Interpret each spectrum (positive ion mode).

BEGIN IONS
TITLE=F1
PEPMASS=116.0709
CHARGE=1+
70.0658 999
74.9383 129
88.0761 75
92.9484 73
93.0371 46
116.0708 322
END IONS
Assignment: [M+H]+ of C5H9NO2: Proline, O=C(O)C1CCCN1. Class: Carboxylic acids and derivatives. RT 1025 s.
Peak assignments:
  70.0658 C4H8N+ pyrrolinium (proline/pyrrolidine immonium)
  88.0761 C4H10NO+ (CO lost)
  116.0708 C5H10NO2+ (precursor)
Chance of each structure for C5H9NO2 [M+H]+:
  Proline, O=C(O)C1CCCN1: 96%
  none of these: 4%

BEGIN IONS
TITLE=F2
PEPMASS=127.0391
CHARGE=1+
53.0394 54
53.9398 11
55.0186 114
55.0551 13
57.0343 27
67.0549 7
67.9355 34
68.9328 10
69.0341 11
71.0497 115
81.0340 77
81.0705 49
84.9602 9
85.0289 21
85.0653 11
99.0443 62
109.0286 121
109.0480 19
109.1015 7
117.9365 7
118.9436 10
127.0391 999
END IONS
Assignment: Ion formula C6H7O3+; adduct and structure open. Class: Pyrans. RT 1027 s.
Peak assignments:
  53.0394 C4H5+ (C2H2O3 lost)
  55.0186 C3H3O+ (C3H4O2 lost)
  55.0551 C4H7+ (C2O3 lost)
  57.0343 C3H5O+ (C3H2O2 lost)
  69.0341 C4H5O+ (C2H2O2 lost)
  71.0497 C4H7O+ (C2O2 lost)
  81.0340 C5H5O+ (CH2O2 lost)
  85.0289 C4H5O2+ (C2H2O lost)
  99.0443 C5H7O2+ (CO lost)
  109.0286 C6H5O2+ (H2O lost)
  127.0391 C6H7O3+ (precursor)

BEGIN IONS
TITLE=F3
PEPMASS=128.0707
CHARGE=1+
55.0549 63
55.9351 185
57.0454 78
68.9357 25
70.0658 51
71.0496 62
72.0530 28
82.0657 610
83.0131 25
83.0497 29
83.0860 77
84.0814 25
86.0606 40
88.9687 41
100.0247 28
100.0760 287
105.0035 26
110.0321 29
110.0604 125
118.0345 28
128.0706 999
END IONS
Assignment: Ion formula C6H10NO2+; adduct and structure open. Class: Carboxylic acids and derivatives. RT 1027 s.
Peak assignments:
  55.0549 C4H7+ (C2H3NO2 lost)
  70.0658 C4H8N+ (C2H2O2 lost)
  71.0496 C4H7O+ (C2H3NO lost)
  82.0657 C5H8N+ (CH2O2 lost)
  83.0131 C4H3O2+ (C2H7N lost)
  83.0497 C5H7O+ (CH3NO lost)
  84.0814 C5H10N+ (CO2 lost)
  86.0606 C4H8NO+ (C2H2O lost)
  100.0760 C5H10NO+ (CO lost)
  110.0604 C6H8NO+ (H2O lost)
  128.0706 C6H10NO2+ (precursor)

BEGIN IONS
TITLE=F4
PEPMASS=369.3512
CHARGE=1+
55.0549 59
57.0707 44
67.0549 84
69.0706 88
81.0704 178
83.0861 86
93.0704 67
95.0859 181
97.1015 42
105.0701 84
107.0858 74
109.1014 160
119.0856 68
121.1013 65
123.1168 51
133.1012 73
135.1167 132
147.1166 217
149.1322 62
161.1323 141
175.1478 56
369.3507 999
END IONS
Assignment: Ion formula C27H45+; adduct and structure open. Class: Steroids and steroid derivatives. RT 1028 s.
Peak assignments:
  55.0549 C4H7+
  57.0707 C4H9+
  67.0549 C5H7+
  69.0706 C5H9+
  81.0704 C6H9+
  83.0861 C6H11+
  93.0704 C7H9+
  95.0859 C7H11+
  97.1015 C7H13+
  105.0701 C8H9+
  107.0858 C8H11+
  109.1014 C8H13+
  119.0856 C9H11+
  121.1013 C9H13+
  123.1168 C9H15+
  133.1012 C10H13+
  135.1167 C10H15+
  147.1166 C11H15+
  149.1322 C11H17+
  161.1323 C12H17+
  175.1478 C13H19+ (C14H26 lost)
  369.3507 C27H45+ (precursor)
Chance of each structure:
  Cholestan-3-One, CC(C)CCCC(C)C1CCC2C3CCC4CC(=O)CCC4(C)C3CCC12C as [M+H-H2O]+: 18%
  5-beta-cholestan-3-beta,6-beta-diol, CC(C)CCCC(C)C1CCC2C3CC(O)C4CC(O)CCC4(C)C3CCC12C as [M+H-2H2O]+: 7%
  5beta-cholestane-3alpha,7alpha-diol, CC(C)CCCC(C)C1CCC2C3C(O)CC4CC(O)CCC4(C)C3CCC12C as [M+H-2H2O]+: 6%
  5alpha-Hydroxycholesterol, CC(C)CCCC(C)C1CCC2C3CCC4(O)CC(O)CCC4(C)C3CCC12C as [M+H-2H2O]+: 6%
  CC(C)CCCC(C)C1CCC2C3CCC4CC(O)CC(O)C4(C)C3CCC12C as [M+H-2H2O]+: 5%
  none of these: 58%

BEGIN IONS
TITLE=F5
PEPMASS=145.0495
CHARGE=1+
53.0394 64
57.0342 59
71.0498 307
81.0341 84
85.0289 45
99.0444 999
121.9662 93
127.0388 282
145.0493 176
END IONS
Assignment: Ion formula C6H9O4+; adduct and structure open. RT 1030 s.
Peak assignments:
  53.0394 C4H5+ (C2H4O4 lost)
  57.0342 C3H5O+ (C3H4O3 lost)
  71.0498 C4H7O+ (C2H2O3 lost)
  81.0341 C5H5O+ (CH2O2 + H2O lost)
  85.0289 C4H5O2+ (C2H4O2 lost)
  99.0444 C5H7O2+ (CH2O2 lost)
  127.0388 C6H7O3+ (H2O lost)
  145.0493 C6H9O4+ (precursor)

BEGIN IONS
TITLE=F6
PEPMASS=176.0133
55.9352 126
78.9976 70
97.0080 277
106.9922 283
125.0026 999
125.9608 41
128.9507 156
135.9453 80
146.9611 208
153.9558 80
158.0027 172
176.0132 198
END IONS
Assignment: Unassigned. RT 1031 s.

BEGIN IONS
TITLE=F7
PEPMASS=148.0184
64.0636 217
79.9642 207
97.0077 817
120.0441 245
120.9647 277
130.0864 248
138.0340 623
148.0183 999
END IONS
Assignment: Unassigned. RT 1032 s.

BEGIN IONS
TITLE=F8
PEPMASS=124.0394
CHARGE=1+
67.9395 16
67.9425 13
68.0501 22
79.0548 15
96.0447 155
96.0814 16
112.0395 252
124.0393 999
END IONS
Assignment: Ion formula C6H6NO2+; adduct and structure open. RT 1032 s.
Peak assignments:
  68.0501 C4H6N+ (C2O2 lost)
  96.0447 C5H6NO+ (CO lost)
  124.0393 C6H6NO2+ (precursor)
Chance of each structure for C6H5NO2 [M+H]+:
  5-hydroxypyridine-2-carbaldehyde, O=Cc1ccc(O)cn1: 5%
  3-hydroxypyridine-2-carbaldehyde, O=Cc1ncccc1O: 4%
  4-oxo-1H-pyridine-2-carbaldehyde, O=Cc1cc(=O)cc[nH]1: 4%
  [1,3]dioxolo[4,5-b]pyridine, c1cnc2c(c1)OCO2: 4%
  none of these: 83%

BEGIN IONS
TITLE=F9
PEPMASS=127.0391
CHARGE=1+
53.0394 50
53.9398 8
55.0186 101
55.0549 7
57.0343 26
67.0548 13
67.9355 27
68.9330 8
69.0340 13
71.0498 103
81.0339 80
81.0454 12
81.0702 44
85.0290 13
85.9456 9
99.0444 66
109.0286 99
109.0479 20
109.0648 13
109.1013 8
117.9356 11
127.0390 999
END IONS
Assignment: Ion formula C6H7O3+; adduct and structure open. RT 1033 s.
Peak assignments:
  53.0394 C4H5+ (C2H2O3 lost)
  55.0186 C3H3O+ (C3H4O2 lost)
  55.0549 C4H7+ (C2O3 lost)
  57.0343 C3H5O+ (C3H2O2 lost)
  69.0340 C4H5O+ (C2H2O2 lost)
  71.0498 C4H7O+ (C2O2 lost)
  81.0339 C5H5O+ (CH2O2 lost)
  85.0290 C4H5O2+ (C2H2O lost)
  99.0444 C5H7O2+ (CO lost)
  109.0286 C6H5O2+ (H2O lost)
  127.0390 C6H7O3+ (precursor)

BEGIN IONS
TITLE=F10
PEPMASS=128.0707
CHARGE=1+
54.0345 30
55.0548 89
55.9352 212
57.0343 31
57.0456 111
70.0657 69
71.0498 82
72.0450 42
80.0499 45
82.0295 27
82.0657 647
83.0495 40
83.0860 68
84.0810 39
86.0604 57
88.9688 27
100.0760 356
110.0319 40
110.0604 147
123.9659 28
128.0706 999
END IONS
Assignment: Ion formula C6H10NO2+; adduct and structure open. Class: Carboxylic acids and derivatives. RT 1033 s.
Peak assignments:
  54.0345 C3H4N+ (C3H6O2 lost)
  55.0548 C4H7+ (C2H3NO2 lost)
  57.0343 C3H5O+ (C3H5NO lost)
  70.0657 C4H8N+ (C2H2O2 lost)
  71.0498 C4H7O+ (C2H3NO lost)
  72.0450 C3H6NO+ (C3H4O lost)
  80.0499 C5H6N+ (CH4O2 lost)
  82.0295 C4H4NO+ (C2H6O lost)
  82.0657 C5H8N+ (CH2O2 lost)
  83.0495 C5H7O+ (CH3NO lost)
  84.0810 C5H10N+ (CO2 lost)
  86.0604 C4H8NO+ (C2H2O lost)
  100.0760 C5H10NO+ (CO lost)
  110.0604 C6H8NO+ (H2O lost)
  128.0706 C6H10NO2+ (precursor)

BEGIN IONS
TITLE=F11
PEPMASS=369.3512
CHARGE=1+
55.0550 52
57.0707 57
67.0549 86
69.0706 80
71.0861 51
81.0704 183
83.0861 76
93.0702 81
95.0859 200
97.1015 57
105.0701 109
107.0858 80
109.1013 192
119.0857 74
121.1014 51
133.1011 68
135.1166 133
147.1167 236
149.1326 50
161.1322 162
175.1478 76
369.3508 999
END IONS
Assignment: Ion formula C27H45+; adduct and structure open. Class: Steroids and steroid derivatives. RT 1034 s.
Peak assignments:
  55.0550 C4H7+
  57.0707 C4H9+
  67.0549 C5H7+
  69.0706 C5H9+
  71.0861 C5H11+
  81.0704 C6H9+
  83.0861 C6H11+
  93.0702 C7H9+
  95.0859 C7H11+
  97.1015 C7H13+
  105.0701 C8H9+
  107.0858 C8H11+
  109.1013 C8H13+
  119.0857 C9H11+
  121.1014 C9H13+
  133.1011 C10H13+
  135.1166 C10H15+
  147.1167 C11H15+
  149.1326 C11H17+
  161.1322 C12H17+
  175.1478 C13H19+ (C14H26 lost)
  369.3508 C27H45+ (precursor)
Chance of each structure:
  Cholestan-3-One, CC(C)CCCC(C)C1CCC2C3CCC4CC(=O)CCC4(C)C3CCC12C as [M+H-H2O]+: 18%
  5-beta-cholestan-3-beta,6-beta-diol, CC(C)CCCC(C)C1CCC2C3CC(O)C4CC(O)CCC4(C)C3CCC12C as [M+H-2H2O]+: 7%
  5beta-cholestane-3alpha,7alpha-diol, CC(C)CCCC(C)C1CCC2C3C(O)CC4CC(O)CCC4(C)C3CCC12C as [M+H-2H2O]+: 6%
  5alpha-Hydroxycholesterol, CC(C)CCCC(C)C1CCC2C3CCC4(O)CC(O)CCC4(C)C3CCC12C as [M+H-2H2O]+: 6%
  CC(C)CCCC(C)C1CCC2C3CCC4CC(O)CC(O)C4(C)C3CCC12C as [M+H-2H2O]+: 5%
  none of these: 58%

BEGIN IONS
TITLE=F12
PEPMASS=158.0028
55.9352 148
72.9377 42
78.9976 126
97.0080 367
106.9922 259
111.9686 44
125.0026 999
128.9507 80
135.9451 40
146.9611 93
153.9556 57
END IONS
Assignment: Unassigned. RT 1034 s.

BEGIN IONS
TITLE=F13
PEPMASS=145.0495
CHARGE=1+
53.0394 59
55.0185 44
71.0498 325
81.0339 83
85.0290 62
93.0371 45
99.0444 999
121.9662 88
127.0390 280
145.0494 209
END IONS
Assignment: Ion formula C6H9O4+; adduct and structure open. RT 1036 s.
Peak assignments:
  53.0394 C4H5+ (C2H4O4 lost)
  55.0185 C3H3O+ (C3H6O3 lost)
  71.0498 C4H7O+ (C2H2O3 lost)
  81.0339 C5H5O+ (CH2O2 + H2O lost)
  85.0290 C4H5O2+ (C2H4O2 lost)
  99.0444 C5H7O2+ (CH2O2 lost)
  127.0390 C6H7O3+ (H2O lost)
  145.0494 C6H9O4+ (precursor)

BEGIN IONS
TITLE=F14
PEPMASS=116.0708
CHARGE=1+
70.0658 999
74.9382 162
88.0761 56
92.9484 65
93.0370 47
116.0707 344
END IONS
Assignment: [M+H]+ of C5H9NO2: Proline, O=C(O)C1CCCN1. Class: Carboxylic acids and derivatives. RT 1037 s.
Peak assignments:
  70.0658 C4H8N+ pyrrolinium (proline/pyrrolidine immonium)
  88.0761 C4H10NO+ (CO lost)
  116.0707 C5H10NO2+ (precursor)
Chance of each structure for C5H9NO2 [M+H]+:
  Proline, O=C(O)C1CCCN1: 96%
  none of these: 4%

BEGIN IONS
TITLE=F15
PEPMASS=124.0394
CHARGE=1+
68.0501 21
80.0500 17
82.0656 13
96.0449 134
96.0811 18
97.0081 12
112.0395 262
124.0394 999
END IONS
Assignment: Ion formula C6H6NO2+; adduct and structure open. RT 1038 s.
Peak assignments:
  68.0501 C4H6N+ (C2O2 lost)
  80.0500 C5H6N+ (CO2 lost)
  96.0449 C5H6NO+ (CO lost)
  124.0394 C6H6NO2+ (precursor)
Chance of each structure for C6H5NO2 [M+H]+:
  5-hydroxypyridine-2-carbaldehyde, O=Cc1ccc(O)cn1: 5%
  3-hydroxypyridine-2-carbaldehyde, O=Cc1ncccc1O: 4%
  4-oxo-1H-pyridine-2-carbaldehyde, O=Cc1cc(=O)cc[nH]1: 4%
  [1,3]dioxolo[4,5-b]pyridine, c1cnc2c(c1)OCO2: 4%
  none of these: 83%

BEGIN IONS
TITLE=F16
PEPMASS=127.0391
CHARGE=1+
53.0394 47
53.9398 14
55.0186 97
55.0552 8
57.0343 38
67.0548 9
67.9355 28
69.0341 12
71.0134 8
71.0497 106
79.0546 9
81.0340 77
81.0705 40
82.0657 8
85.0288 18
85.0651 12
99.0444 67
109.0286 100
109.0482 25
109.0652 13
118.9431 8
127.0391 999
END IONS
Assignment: Ion formula C6H7O3+; adduct and structure open. RT 1039 s.
Peak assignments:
  53.0394 C4H5+ (C2H2O3 lost)
  55.0186 C3H3O+ (C3H4O2 lost)
  55.0552 C4H7+ (C2O3 lost)
  57.0343 C3H5O+ (C3H2O2 lost)
  69.0341 C4H5O+ (C2H2O2 lost)
  71.0134 C3H3O2+ (C3H4O lost)
  71.0497 C4H7O+ (C2O2 lost)
  81.0340 C5H5O+ (CH2O2 lost)
  85.0288 C4H5O2+ (C2H2O lost)
  99.0444 C5H7O2+ (CO lost)
  109.0286 C6H5O2+ (H2O lost)
  127.0391 C6H7O3+ (precursor)

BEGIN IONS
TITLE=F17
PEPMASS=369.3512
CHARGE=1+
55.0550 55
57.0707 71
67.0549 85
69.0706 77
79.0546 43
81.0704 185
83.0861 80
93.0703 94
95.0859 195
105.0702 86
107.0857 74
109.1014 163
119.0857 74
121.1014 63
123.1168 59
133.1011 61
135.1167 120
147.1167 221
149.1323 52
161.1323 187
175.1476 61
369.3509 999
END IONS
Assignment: Ion formula C27H45+; adduct and structure open. Class: Steroids and steroid derivatives. RT 1040 s.
Peak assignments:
  55.0550 C4H7+
  57.0707 C4H9+
  67.0549 C5H7+
  69.0706 C5H9+
  79.0546 C6H7+
  81.0704 C6H9+
  83.0861 C6H11+
  93.0703 C7H9+
  95.0859 C7H11+
  105.0702 C8H9+
  107.0857 C8H11+
  109.1014 C8H13+
  119.0857 C9H11+
  121.1014 C9H13+
  123.1168 C9H15+
  133.1011 C10H13+
  135.1167 C10H15+
  147.1167 C11H15+
  149.1323 C11H17+
  161.1323 C12H17+
  175.1476 C13H19+ (C14H26 lost)
  369.3509 C27H45+ (precursor)
Chance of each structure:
  Cholestan-3-One, CC(C)CCCC(C)C1CCC2C3CCC4CC(=O)CCC4(C)C3CCC12C as [M+H-H2O]+: 18%
  5-beta-cholestan-3-beta,6-beta-diol, CC(C)CCCC(C)C1CCC2C3CC(O)C4CC(O)CCC4(C)C3CCC12C as [M+H-2H2O]+: 7%
  5beta-cholestane-3alpha,7alpha-diol, CC(C)CCCC(C)C1CCC2C3C(O)CC4CC(O)CCC4(C)C3CCC12C as [M+H-2H2O]+: 6%
  5alpha-Hydroxycholesterol, CC(C)CCCC(C)C1CCC2C3CCC4(O)CC(O)CCC4(C)C3CCC12C as [M+H-2H2O]+: 6%
  CC(C)CCCC(C)C1CCC2C3CCC4CC(O)CC(O)C4(C)C3CCC12C as [M+H-2H2O]+: 5%
  none of these: 58%

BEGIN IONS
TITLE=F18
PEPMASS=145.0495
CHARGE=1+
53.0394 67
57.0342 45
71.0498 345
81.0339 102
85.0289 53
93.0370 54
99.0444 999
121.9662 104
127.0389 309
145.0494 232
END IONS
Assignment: Ion formula C6H9O4+; adduct and structure open. RT 1042 s.
Peak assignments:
  53.0394 C4H5+ (C2H4O4 lost)
  57.0342 C3H5O+ (C3H4O3 lost)
  71.0498 C4H7O+ (C2H2O3 lost)
  81.0339 C5H5O+ (CH2O2 + H2O lost)
  85.0289 C4H5O2+ (C2H4O2 lost)
  99.0444 C5H7O2+ (CH2O2 lost)
  127.0389 C6H7O3+ (H2O lost)
  145.0494 C6H9O4+ (precursor)

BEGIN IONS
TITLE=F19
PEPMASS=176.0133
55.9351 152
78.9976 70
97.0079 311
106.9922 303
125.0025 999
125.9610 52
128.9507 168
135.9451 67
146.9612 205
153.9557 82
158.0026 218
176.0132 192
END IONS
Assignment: Unassigned. RT 1043 s.

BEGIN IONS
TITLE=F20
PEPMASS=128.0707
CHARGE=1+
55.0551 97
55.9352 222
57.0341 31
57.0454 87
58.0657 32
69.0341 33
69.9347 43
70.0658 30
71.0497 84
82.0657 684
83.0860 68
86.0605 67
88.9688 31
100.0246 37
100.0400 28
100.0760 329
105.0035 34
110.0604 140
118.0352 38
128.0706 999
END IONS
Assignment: Ion formula C6H10NO2+; adduct and structure open. Class: Carboxylic acids and derivatives. RT 1044 s.
Peak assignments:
  55.0551 C4H7+ (C2H3NO2 lost)
  57.0341 C3H5O+ (C3H5NO lost)
  58.0657 C3H8N+ (C3H2O2 lost)
  69.0341 C4H5O+ (C2H5NO lost)
  70.0658 C4H8N+ (C2H2O2 lost)
  71.0497 C4H7O+ (C2H3NO lost)
  82.0657 C5H8N+ (CH2O2 lost)
  86.0605 C4H8NO+ (C2H2O lost)
  100.0400 C4H6NO2+ (C2H4 lost)
  100.0760 C5H10NO+ (CO lost)
  110.0604 C6H8NO+ (H2O lost)
  128.0706 C6H10NO2+ (precursor)

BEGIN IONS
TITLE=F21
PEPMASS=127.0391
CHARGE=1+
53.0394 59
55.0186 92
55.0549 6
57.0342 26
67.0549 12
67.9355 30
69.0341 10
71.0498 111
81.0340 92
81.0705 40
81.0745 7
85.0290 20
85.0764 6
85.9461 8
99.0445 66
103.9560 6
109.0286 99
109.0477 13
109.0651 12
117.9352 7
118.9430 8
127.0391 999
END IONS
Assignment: Ion formula C6H7O3+; adduct and structure open. Class: Pyrans. RT 1045 s.
Peak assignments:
  53.0394 C4H5+ (C2H2O3 lost)
  55.0186 C3H3O+ (C3H4O2 lost)
  55.0549 C4H7+ (C2O3 lost)
  57.0342 C3H5O+ (C3H2O2 lost)
  69.0341 C4H5O+ (C2H2O2 lost)
  71.0498 C4H7O+ (C2O2 lost)
  81.0340 C5H5O+ (CH2O2 lost)
  85.0290 C4H5O2+ (C2H2O lost)
  99.0445 C5H7O2+ (CO lost)
  109.0286 C6H5O2+ (H2O lost)
  127.0391 C6H7O3+ (precursor)

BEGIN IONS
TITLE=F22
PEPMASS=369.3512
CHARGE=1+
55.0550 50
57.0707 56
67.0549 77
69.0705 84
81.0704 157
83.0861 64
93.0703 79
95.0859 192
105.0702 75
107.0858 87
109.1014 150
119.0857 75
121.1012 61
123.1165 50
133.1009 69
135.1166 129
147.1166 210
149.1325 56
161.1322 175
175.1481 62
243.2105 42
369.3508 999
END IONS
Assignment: Ion formula C27H45+; adduct and structure open. Class: Steroids and steroid derivatives. RT 1046 s.
Peak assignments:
  55.0550 C4H7+
  57.0707 C4H9+
  67.0549 C5H7+
  69.0705 C5H9+
  81.0704 C6H9+
  83.0861 C6H11+
  93.0703 C7H9+
  95.0859 C7H11+
  105.0702 C8H9+
  107.0858 C8H11+
  109.1014 C8H13+
  119.0857 C9H11+
  121.1012 C9H13+
  123.1165 C9H15+
  133.1009 C10H13+
  135.1166 C10H15+
  147.1166 C11H15+
  149.1325 C11H17+
  161.1322 C12H17+
  175.1481 C13H19+ (C14H26 lost)
  243.2105 C18H27+ (C9H18 lost)
  369.3508 C27H45+ (precursor)
Chance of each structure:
  Cholestan-3-One, CC(C)CCCC(C)C1CCC2C3CCC4CC(=O)CCC4(C)C3CCC12C as [M+H-H2O]+: 18%
  5-beta-cholestan-3-beta,6-beta-diol, CC(C)CCCC(C)C1CCC2C3CC(O)C4CC(O)CCC4(C)C3CCC12C as [M+H-2H2O]+: 7%
  5beta-cholestane-3alpha,7alpha-diol, CC(C)CCCC(C)C1CCC2C3C(O)CC4CC(O)CCC4(C)C3CCC12C as [M+H-2H2O]+: 6%
  5alpha-Hydroxycholesterol, CC(C)CCCC(C)C1CCC2C3CCC4(O)CC(O)CCC4(C)C3CCC12C as [M+H-2H2O]+: 6%
  CC(C)CCCC(C)C1CCC2C3CCC4CC(O)CC(O)C4(C)C3CCC12C as [M+H-2H2O]+: 5%
  none of these: 58%

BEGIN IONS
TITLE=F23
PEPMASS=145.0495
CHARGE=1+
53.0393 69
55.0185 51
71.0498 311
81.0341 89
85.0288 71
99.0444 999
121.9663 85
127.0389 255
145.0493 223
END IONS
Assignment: Ion formula C6H9O4+; adduct and structure open. RT 1048 s.
Peak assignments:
  53.0393 C4H5+ (C2H4O4 lost)
  55.0185 C3H3O+ (C3H6O3 lost)
  71.0498 C4H7O+ (C2H2O3 lost)
  81.0341 C5H5O+ (CH2O2 + H2O lost)
  85.0288 C4H5O2+ (C2H4O2 lost)
  99.0444 C5H7O2+ (CH2O2 lost)
  127.0389 C6H7O3+ (H2O lost)
  145.0493 C6H9O4+ (precursor)

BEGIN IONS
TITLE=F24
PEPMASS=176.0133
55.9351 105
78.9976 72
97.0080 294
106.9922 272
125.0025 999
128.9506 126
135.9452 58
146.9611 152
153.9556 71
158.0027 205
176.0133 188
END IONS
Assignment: Unknown. RT 1049 s.

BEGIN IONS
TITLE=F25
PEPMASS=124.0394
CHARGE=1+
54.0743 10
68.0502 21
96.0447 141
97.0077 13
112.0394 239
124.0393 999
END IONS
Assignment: Ion formula C6H6NO2+; adduct and structure open. RT 1050 s.
Peak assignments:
  68.0502 C4H6N+ (C2O2 lost)
  96.0447 C5H6NO+ (CO lost)
  124.0393 C6H6NO2+ (precursor)
Chance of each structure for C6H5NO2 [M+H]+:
  5-hydroxypyridine-2-carbaldehyde, O=Cc1ccc(O)cn1: 5%
  3-hydroxypyridine-2-carbaldehyde, O=Cc1ncccc1O: 4%
  4-oxo-1H-pyridine-2-carbaldehyde, O=Cc1cc(=O)cc[nH]1: 4%
  [1,3]dioxolo[4,5-b]pyridine, c1cnc2c(c1)OCO2: 4%
  none of these: 83%

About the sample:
Organism: Homo sapiens
Study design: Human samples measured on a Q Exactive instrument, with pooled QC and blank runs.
Run details: method: Q Exactive
Data set: data grenoble-08-06-2020-blabla
